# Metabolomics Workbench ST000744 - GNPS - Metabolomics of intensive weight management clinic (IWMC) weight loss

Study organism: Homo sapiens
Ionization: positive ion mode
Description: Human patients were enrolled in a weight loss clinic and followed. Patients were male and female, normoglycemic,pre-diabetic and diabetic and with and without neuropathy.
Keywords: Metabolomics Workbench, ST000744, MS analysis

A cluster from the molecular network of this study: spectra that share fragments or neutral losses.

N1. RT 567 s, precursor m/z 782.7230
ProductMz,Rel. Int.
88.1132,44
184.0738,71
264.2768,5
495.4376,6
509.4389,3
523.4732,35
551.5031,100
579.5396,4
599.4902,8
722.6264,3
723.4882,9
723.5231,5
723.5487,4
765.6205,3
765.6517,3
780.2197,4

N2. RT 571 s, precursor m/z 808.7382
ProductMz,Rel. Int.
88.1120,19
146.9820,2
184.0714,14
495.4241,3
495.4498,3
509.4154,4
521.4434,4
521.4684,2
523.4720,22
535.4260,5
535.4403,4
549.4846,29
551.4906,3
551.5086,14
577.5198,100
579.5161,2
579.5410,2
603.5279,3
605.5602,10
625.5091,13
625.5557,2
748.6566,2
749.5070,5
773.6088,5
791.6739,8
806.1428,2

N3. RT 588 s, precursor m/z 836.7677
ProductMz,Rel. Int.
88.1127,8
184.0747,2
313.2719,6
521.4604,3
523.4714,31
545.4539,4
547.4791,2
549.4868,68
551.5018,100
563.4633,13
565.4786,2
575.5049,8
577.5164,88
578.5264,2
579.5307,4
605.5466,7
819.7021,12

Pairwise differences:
N3 = N2 +C2H4 (28.0295)
N2 = N1 +C2H2 (26.0151)

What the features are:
N3: Lipid: TG 49:1 (C52H98O6, [M+NH4]+). Only the total of carbons and double bonds is known.
N2: Level 4: C50H98NO6+.
N1: Main product ions: 551.5031 C35H67O4+, 523.4732 C33H63O4+. The ion is best explained as C48H96NO6+.
